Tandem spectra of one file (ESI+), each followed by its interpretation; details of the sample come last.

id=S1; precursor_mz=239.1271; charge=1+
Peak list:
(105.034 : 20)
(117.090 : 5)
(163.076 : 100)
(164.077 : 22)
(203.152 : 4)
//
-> Ion C13H19O4+, likely [M+H]+ of C13H18O4; structure open. Retention time: 4.0 min.
Chance of each structure for C13H18O4 [M+H]+: 1-(2-hydroxypropoxy)propan-2-yl benzoate, CC(O)COCC(C)OC(=O)c1ccccc1 (30%) | 3-(3-hydroxypropoxy)propyl benzoate, O=C(OCCCOCCCO)c1ccccc1 (12%) | 2-(2-hydroxypropoxy)propyl benzoate, CC(O)COC(C)COC(=O)c1ccccc1 (6%) | 1-(1-hydroxypropan-2-yloxy)propan-2-yl benzoate, CC(CO)OCC(C)OC(=O)c1ccccc1 (6%) | 2-(1-hydroxypropan-2-yloxy)propyl benzoate, CC(CO)OC(C)COC(=O)c1ccccc1 (3%) | something else (43%)
Peaks: 105.034: C7H5O+ loss of C6H14O3 | 117.090: C6H13O2+ loss of C7H6O2 | 163.076: C10H11O2+ loss of C3H8O2

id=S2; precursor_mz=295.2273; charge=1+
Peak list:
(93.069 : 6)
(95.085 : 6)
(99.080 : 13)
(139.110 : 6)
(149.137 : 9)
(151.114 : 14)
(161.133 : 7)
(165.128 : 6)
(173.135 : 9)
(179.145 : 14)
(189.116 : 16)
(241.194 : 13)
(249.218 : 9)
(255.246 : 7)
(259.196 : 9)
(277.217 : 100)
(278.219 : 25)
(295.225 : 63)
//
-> Composition C18H31O3+; not identified further. Retention time: 4.2 min.
Peaks: 93.069: C7H9+ | 95.085: C7H11+ | 99.080: C6H11O+ loss of C12H20O2 | 139.110: C9H15O+ loss of C9H16O2 | 161.133: C12H17+ loss of C6H14O3 | 165.128: C11H17O+ loss of C7H14O2 | 241.194: C18H25+ loss of 3 H2O | 277.217: C18H29O2+ loss of H2O | 295.225: C18H31O3+ precursor

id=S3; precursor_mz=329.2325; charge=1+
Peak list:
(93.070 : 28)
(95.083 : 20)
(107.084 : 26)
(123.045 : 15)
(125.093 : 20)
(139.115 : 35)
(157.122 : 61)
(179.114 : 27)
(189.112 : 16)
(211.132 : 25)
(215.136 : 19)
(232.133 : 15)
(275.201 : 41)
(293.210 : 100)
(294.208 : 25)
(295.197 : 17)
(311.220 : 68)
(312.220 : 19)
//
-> Composition C18H33O5+; not identified further. Retention time: 4.5 min.
Peaks: 93.070: C7H9+ | 123.045: C7H7O2+ | 157.122: C9H17O2+ loss of C9H16O3 | 189.112: C9H17O4+ loss of C9H16O | 211.132: C12H19O3+ loss of C6H14O2 | 275.201: C18H27O2+ loss of 3 H2O | 293.210: C18H29O3+ loss of 2 H2O | 311.220: C18H31O4+ loss of H2O

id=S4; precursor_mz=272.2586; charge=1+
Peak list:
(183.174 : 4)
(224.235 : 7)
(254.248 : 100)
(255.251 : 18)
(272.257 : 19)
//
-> Ion C16H34NO2+, likely [M+H]+ of C16H33NO2; structure open. Retention time: 5.0 min.
Peaks: 183.174: C12H23O+ loss of C4H11NO | 224.235: C15H30N+ loss of CH4O2 | 254.248: C16H32NO+ loss of H2O | 272.257: C16H34NO2+ precursor

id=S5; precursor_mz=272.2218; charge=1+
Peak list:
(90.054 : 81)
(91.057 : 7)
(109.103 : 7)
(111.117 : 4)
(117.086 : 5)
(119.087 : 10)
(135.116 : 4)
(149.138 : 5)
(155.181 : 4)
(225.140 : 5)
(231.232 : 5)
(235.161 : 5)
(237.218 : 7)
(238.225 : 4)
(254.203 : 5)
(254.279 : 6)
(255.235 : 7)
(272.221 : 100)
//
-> Ion C15H30NO3+, likely [M+H]+ of C15H29NO3; structure open. Retention time: 5.7 min.
Chance of each structure for C15H29NO3 [M+H]+: N-Dodecanoyl-N-methylglycine, CCCCCCCCCCCC(=O)N(C)CC(=O)O (16%) | 2-(dodecanoylamino)propanoic acid, CCCCCCCCCCCC(=O)NC(C)C(=O)O (6%) | something else (78%)
Peaks: 90.054: C3H8NO2+ loss of C12H22O | 111.117: C8H15+ loss of C7H15NO3 | 135.116: C10H15+ loss of C5H15NO3 | 272.221: C15H30NO3+ precursor

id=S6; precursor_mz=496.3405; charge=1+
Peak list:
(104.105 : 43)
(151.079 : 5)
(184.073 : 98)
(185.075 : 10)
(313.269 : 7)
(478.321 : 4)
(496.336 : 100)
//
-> LPC 16:0, C24H50NO7P, [M+H]+; lysophosphatidylcholine by its class-specific fragments. Retention time: 5.9 min.
Peaks: 184.073: C5H15NO4P+ | 496.336: C24H51NO7P+ precursor

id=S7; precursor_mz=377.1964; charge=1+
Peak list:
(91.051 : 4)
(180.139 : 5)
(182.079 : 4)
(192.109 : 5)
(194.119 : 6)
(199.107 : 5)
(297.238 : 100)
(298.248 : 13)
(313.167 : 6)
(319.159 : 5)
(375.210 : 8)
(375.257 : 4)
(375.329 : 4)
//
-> Ion C16H34NaO6S+, likely [M+Na]+ of C16H34O6S; structure open. Retention time: 5.9 min.
Chance of each structure for C16H34O6S [M+Na]+: 2-(2-dodecoxyethoxy)ethyl hydrogen sulfate, CCCCCCCCCCCCOCCOCCOS(=O)(=O)O (46%) | something else (54%)
Peaks: 297.238: C16H34NaO3+ loss of SO3 | 313.167: C13H29O6S+ loss of C3H5Na

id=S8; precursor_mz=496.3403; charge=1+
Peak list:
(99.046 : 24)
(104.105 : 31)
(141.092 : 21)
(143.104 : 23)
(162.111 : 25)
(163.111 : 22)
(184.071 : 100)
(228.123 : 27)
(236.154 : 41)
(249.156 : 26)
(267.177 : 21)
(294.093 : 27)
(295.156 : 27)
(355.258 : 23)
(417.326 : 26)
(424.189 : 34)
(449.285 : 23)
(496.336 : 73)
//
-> [M+H]+ of LPC 16:0, C24H50NO7P (rule-based lipid annotation). Retention time: 5.9 min.
Peaks: 141.092: C8H13O2+ | 163.111: C11H15O+ | 228.123: C11H18NO4+ | 355.258: C17H40O5P+ loss of C7H11NO2 | 496.336: C24H51NO7P+ precursor

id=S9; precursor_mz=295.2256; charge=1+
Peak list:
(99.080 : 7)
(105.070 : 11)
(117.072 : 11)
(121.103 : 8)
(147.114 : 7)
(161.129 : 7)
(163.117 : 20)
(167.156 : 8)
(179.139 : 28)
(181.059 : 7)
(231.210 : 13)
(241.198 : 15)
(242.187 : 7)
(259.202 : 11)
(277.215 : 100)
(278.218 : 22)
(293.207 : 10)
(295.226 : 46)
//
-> Composition C18H31O3+; not identified further. Retention time: 6.1 min.
Peaks: 99.080: C6H11O+ loss of C12H20O2 | 105.070: C8H9+ loss of C10H22O3 | 231.210: C17H27+ loss of CH2O2 + H2O | 277.215: C18H29O2+ loss of H2O | 295.226: C18H31O3+ precursor

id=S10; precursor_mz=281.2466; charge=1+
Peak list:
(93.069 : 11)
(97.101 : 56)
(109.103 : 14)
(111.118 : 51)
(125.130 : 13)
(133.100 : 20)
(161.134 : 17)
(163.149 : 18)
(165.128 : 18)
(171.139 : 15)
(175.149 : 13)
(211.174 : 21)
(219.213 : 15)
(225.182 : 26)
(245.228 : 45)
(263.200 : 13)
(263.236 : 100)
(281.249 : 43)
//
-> Composition C18H33O2+; not identified further. Retention time: 6.2 min.
Peaks: 93.069: C7H9+ loss of C11H24O2 | 97.101: C7H13+ loss of C11H20O2 | 111.118: C8H15+ loss of C10H18O2 | 133.100: C10H13+ loss of C8H20O2 | 163.149: C12H19+ loss of C6H14O2 | 165.128: C11H17O+ loss of C7H16O | 171.139: C10H19O2+ loss of C8H14 | 245.228: C18H29+ loss of 2 H2O | 263.236: C18H31O+ loss of H2O | 281.249: C18H33O2+ precursor

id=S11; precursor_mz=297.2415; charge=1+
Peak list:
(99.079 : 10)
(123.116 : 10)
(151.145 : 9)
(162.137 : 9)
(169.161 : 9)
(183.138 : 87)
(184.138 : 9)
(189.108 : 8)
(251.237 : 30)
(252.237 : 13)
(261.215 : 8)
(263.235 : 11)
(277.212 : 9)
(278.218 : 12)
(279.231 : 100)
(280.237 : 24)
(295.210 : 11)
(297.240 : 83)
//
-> Composition C18H33O3+; not identified further. Retention time: 6.4 min.
Peaks: 99.079: C6H11O+ loss of C12H22O2 | 123.116: C9H15+ loss of C9H18O3 | 183.138: C11H19O2+ loss of C7H14O | 251.237: C17H31O+ loss of CH2O2 | 279.231: C18H31O2+ loss of H2O | 297.240: C18H33O3+ precursor

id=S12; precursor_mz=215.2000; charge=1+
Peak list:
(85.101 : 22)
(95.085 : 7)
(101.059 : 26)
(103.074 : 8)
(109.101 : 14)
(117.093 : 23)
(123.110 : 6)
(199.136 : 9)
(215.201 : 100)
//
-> Ion C13H27O2+, likely [M+H]+ of C13H26O2; structure open. Retention time: 6.5 min.
Chance of each structure for C13H26O2 [M+H]+: Tridecanoic acid, CCCCCCCCCCCCC(=O)O (20%) | Methyl laurate, CCCCCCCCCCCC(=O)OC (12%) | Undecyl acetate, CCCCCCCCCCCOC(C)=O (10%) | something else (58%)
Peaks: 85.101: C6H13+ loss of C7H14O2 | 95.085: C7H11+ loss of C6H16O2 | 101.059: C5H9O2+ loss of C8H18 | 103.074: C5H11O2+ loss of C8H16 | 109.101: C8H13+ loss of C5H14O2 | 215.201: C13H27O2+ precursor

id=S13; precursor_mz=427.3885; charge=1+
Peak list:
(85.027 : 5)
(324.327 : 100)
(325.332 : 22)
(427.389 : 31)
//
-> Composition C25H51N2O3+; not identified further. Retention time: 6.5 min.
Chance of each structure for C25H50N2O3 [M+H]+: carboxymethyl-dimethyl-[3-(octadecanoylamino)propyl]azanium, CCCCCCCCCCCCCCCCCC(=O)NCCC[N+](C)(C)CC(=O)[O-] (19%) | CC(C)CCCCCCCCCCCCCCC(=O)NCCC[N+](C)(C)CC(=O)[O-] (4%) | something else (77%)
Peaks: 85.027: C4H5O2+ | 324.327: C21H42NO+ loss of C4H9NO2 | 427.389: C25H51N2O3+ precursor

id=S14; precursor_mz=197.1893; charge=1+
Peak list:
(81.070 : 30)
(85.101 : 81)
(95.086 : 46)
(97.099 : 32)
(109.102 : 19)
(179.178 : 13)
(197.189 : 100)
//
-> Composition C13H25O+; not identified further. Retention time: 6.7 min.
Peaks: 81.070: C6H9+ loss of C7H16O | 85.101: C6H13+ loss of C7H12O | 95.086: C7H11+ loss of C6H14O | 179.178: C13H23+ loss of H2O | 197.189: C13H25O+ precursor

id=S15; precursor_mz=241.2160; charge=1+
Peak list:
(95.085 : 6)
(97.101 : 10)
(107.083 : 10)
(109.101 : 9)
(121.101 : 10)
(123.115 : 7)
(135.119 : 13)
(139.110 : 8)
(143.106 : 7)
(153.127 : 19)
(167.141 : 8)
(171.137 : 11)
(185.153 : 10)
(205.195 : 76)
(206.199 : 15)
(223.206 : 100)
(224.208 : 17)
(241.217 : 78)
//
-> Ion C15H29O2+, likely [M+H]+ of C15H28O2; structure open. Retention time: 6.9 min.
Peaks: 95.085: C7H11+ loss of C8H18O2 | 97.101: C7H13+ loss of C8H16O2 | 109.101: C8H13+ loss of C7H16O2 | 121.101: C9H13+ loss of C6H16O2 | 143.106: C8H15O2+ loss of C7H14 | 153.127: C10H17O+ loss of C5H12O | 171.137: C10H19O2+ loss of C5H10 | 185.153: C11H21O2+ loss of C4H8 | 205.195: C15H25+ loss of 2 H2O | 223.206: C15H27O+ loss of H2O | 241.217: C15H29O2+ precursor

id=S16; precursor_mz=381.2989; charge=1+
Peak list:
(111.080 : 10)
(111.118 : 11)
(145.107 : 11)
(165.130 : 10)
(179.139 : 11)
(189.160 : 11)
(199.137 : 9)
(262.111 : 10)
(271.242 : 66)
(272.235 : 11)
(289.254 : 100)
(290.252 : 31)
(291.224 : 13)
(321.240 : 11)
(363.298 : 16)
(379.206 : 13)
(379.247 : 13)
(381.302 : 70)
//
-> Composition C23H41O4+; not identified further. Retention time: 7.0 min.
Chance of each structure for C23H40O4 [M+H]+: dimethyl henicosa-9,12-dienedioate, COC(=O)CCCCCCCC=CCC=CCCCCCCCC(=O)OC (4%) | CC(CCC1(C)C2=CCCC(C)(C)C2CCC1C)CC(=O)OC(CO)CO (4%) | something else (92%)
Peaks: 111.080: C7H11O+ | 271.242: C20H31+ loss of C3H10O4 | 289.254: C20H33O+ loss of C3H8O3 | 321.240: C20H33O3+ loss of C3H8O | 381.302: C23H41O4+ precursor

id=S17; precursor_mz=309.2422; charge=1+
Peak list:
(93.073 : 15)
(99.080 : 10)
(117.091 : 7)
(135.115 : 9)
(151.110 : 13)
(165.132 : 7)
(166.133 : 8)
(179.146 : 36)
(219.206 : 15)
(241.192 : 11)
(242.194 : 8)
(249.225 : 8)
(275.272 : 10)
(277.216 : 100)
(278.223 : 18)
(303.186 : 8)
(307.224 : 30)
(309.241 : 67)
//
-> Composition C19H33O3+; not identified further. Retention time: 7.0 min.
Peaks: 99.080: C6H11O+ | 117.091: C6H13O2+ loss of C13H20O | 151.110: C10H15O+ loss of C9H18O2 | 277.216: C18H29O2+ loss of CH4O | 309.241: C19H33O3+ precursor

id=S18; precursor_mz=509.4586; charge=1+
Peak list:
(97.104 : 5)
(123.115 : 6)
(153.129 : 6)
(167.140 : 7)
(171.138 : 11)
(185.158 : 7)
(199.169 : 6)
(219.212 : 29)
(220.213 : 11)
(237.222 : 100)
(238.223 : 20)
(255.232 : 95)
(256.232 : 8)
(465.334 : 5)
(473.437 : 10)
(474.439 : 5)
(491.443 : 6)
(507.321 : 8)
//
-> Composition C32H61O4+; not identified further. Retention time: 7.2 min.
Peaks: 171.138: C10H19O2+ | 199.169: C12H23O2+ | 219.212: C16H27+ | 237.222: C16H29O+ | 255.232: C16H31O2+ | 473.437: C32H57O2+ loss of 2 H2O | 491.443: C32H59O3+ loss of H2O

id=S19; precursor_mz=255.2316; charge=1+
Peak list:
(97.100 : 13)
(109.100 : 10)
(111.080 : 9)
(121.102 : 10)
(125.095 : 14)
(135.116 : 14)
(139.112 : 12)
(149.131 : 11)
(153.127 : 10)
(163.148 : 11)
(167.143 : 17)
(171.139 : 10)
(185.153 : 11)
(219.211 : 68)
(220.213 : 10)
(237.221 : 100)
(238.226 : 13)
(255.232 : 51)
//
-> Composition C16H31O2+; not identified further. Retention time: 7.2 min.
Peaks: 97.100: C7H13+ loss of C9H18O2 | 109.100: C8H13+ loss of C8H18O2 | 111.080: C7H11O+ loss of C9H20O | 121.102: C9H13+ loss of C7H18O2 | 125.095: C8H13O+ loss of C8H18O | 135.116: C10H15+ loss of C6H16O2 | 139.112: C9H15O+ loss of C7H16O | 153.127: C10H17O+ loss of C6H14O | 167.143: C11H19O+ loss of C5H12O | 185.153: C11H21O2+ loss of C5H10 | 219.211: C16H27+ loss of 2 H2O | 237.221: C16H29O+ loss of H2O | 255.232: C16H31O2+ precursor

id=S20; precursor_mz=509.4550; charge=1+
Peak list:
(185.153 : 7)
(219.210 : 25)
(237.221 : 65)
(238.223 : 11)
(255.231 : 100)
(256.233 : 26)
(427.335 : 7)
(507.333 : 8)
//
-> Composition C32H61O4+; not identified further. Retention time: 7.2 min.
Peaks: 185.153: C11H21O2+ | 219.210: C16H27+ | 237.221: C16H29O+ | 255.231: C16H31O2+

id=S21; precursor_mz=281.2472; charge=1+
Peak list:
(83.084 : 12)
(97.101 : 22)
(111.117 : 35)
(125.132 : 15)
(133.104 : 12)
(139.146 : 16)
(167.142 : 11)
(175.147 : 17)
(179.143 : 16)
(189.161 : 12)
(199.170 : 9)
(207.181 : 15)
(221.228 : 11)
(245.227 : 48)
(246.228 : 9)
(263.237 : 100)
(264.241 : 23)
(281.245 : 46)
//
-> Composition C18H33O2+; not identified further. Retention time: 7.3 min.
Peaks: 97.101: C7H13+ loss of C11H20O2 | 111.117: C8H15+ loss of C10H18O2 | 125.132: C9H17+ loss of C9H16O2 | 167.142: C11H19O+ loss of C7H14O | 179.143: C12H19O+ loss of C6H14O | 199.170: C12H23O2+ loss of C6H10 | 245.227: C18H29+ loss of 2 H2O | 263.237: C18H31O+ loss of H2O | 281.245: C18H33O2+ precursor

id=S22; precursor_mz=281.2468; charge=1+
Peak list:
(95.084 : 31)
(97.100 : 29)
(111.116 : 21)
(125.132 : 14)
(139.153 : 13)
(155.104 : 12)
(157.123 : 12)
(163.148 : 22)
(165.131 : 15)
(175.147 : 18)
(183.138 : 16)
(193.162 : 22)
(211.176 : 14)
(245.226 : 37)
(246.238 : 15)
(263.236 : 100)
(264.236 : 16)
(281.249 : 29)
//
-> Composition C18H33O2+; not identified further. Retention time: 7.4 min.
Peaks: 97.100: C7H13+ loss of C11H20O2 | 111.116: C8H15+ loss of C10H18O2 | 125.132: C9H17+ loss of C9H16O2 | 157.123: C9H17O2+ loss of C9H16 | 163.148: C12H19+ loss of C6H14O2 | 183.138: C11H19O2+ loss of C7H14 | 245.226: C18H29+ loss of 2 H2O | 263.236: C18H31O+ loss of H2O | 281.249: C18H33O2+ precursor

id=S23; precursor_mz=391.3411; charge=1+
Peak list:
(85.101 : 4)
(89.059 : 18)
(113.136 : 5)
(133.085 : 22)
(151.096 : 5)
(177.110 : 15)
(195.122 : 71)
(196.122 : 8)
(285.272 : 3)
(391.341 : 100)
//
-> Ion C22H47O5+, likely [M+H]+ of C22H46O5; structure open. Retention time: 7.4 min.
Chance of each structure for C22H46O5 [M+H]+: 2-[2-[2-(2-tetradecoxyethoxy)ethoxy]ethoxy]ethanol, CCCCCCCCCCCCCCOCCOCCOCCOCCO (48%) | something else (52%)
Peaks: 85.101: C6H13+ | 151.096: C6H15O4+ | 195.122: C8H19O5+ loss of C14H28 | 391.341: C22H47O5+ precursor

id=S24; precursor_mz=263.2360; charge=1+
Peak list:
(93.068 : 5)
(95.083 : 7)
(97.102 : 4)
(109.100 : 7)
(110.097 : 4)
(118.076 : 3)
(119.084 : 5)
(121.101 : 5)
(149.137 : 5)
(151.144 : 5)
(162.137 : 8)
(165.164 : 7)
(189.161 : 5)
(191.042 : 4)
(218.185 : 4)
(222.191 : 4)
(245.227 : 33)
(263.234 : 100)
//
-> Composition C18H31O+; not identified further. Retention time: 7.5 min.
Peaks: 97.102: C7H13+ loss of C11H18O | 109.100: C8H13+ loss of C10H18O | 121.101: C9H13+ loss of C9H18O | 165.164: C12H21+ loss of C6H10O | 245.227: C18H29+ loss of H2O | 263.234: C18H31O+ precursor

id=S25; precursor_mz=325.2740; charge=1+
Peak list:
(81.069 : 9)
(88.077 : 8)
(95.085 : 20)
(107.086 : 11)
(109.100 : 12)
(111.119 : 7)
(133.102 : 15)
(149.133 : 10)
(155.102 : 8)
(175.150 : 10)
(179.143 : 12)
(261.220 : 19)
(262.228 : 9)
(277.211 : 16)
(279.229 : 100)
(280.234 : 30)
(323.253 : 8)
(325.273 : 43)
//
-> Composition C20H37O3+; not identified further. Retention time: 7.5 min.
Peaks: 81.069: C6H9+ | 95.085: C7H11+ | 107.086: C8H11+ | 149.133: C11H17+ loss of C9H20O3 | 179.143: C12H19O+ loss of C8H18O2 | 261.220: C18H29O+ loss of C2H8O2 | 279.229: C18H31O2+ loss of C2H6O | 325.273: C20H37O3+ precursor

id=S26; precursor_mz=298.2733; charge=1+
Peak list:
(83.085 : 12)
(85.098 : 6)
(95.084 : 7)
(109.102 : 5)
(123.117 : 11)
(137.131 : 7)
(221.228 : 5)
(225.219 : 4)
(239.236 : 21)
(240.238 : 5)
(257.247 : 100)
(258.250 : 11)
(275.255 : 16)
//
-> Composition C18H36NO2+; not identified further. Retention time: 7.6 min.
Peaks: 83.085: C6H11+ | 123.117: C9H15+ loss of C9H21NO2 | 137.131: C10H17+ loss of C8H19NO2 | 239.236: C16H31O+ loss of C2H5NO | 257.247: C16H33O2+ loss of C2H3N

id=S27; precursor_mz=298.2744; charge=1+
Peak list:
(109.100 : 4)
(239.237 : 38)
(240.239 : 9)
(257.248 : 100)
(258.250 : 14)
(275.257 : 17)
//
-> Composition C18H36NO2+; not identified further. Retention time: 7.6 min.
Peaks: 109.100: C8H13+ loss of C10H23NO2 | 239.237: C16H31O+ loss of C2H5NO | 257.248: C16H33O2+ loss of C2H3N

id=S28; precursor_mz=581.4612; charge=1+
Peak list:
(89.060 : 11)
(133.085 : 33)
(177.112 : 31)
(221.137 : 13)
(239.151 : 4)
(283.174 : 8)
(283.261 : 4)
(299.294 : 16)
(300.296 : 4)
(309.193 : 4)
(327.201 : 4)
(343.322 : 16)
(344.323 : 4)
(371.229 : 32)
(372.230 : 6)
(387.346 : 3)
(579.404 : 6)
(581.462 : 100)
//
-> Ion C31H65O9+, likely [M+H]+ of C31H64O9; structure open. Retention time: 7.6 min.
Chance of each structure for C31H64O9 [M+H]+: CCCCCCCCCCCCCCCOCCOCCOCCOCCOCCOCCOCCOCCO (28%) | something else (72%)
Peaks: 283.174: C12H27O7+ | 283.261: C18H35O2+ | 299.294: C19H39O2+ | 309.193: C14H29O7+ | 327.201: C14H31O8+ | 343.322: C21H43O3+ | 371.229: C16H35O9+ | 387.346: C23H47O4+ loss of C8H18O5 | 581.462: C31H65O9+ precursor

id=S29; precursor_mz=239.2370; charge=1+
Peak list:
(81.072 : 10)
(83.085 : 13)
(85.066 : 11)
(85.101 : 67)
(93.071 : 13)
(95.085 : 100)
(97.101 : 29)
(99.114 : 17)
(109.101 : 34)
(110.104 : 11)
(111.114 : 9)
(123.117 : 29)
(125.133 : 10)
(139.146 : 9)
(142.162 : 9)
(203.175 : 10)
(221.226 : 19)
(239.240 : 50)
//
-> Composition C16H31O+; not identified further. Likely class: Fatty Acyls. Retention time: 7.7 min.
Peaks: 83.085: C6H11+ loss of C10H20O | 85.101: C6H13+ loss of C10H18O | 93.071: C7H9+ loss of C9H22O | 95.085: C7H11+ loss of C9H20O | 97.101: C7H13+ loss of C9H18O | 109.101: C8H13+ loss of C8H18O | 123.117: C9H15+ loss of C7H16O | 125.133: C9H17+ loss of C7H14O | 221.226: C16H29+ loss of H2O

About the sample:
Organism: Homo sapiens
Acquired on: maXis
Study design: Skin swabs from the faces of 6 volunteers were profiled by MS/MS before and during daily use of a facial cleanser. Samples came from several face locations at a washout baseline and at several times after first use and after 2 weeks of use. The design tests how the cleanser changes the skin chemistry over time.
Preparation in this study: Skin swabs from face locations; LC-MS/MS on a maXis QTOF instrument.
Sample: time: day 14, 24 hours after use; material: facial skin swab; treatment: Colgate facial cleanser
Project: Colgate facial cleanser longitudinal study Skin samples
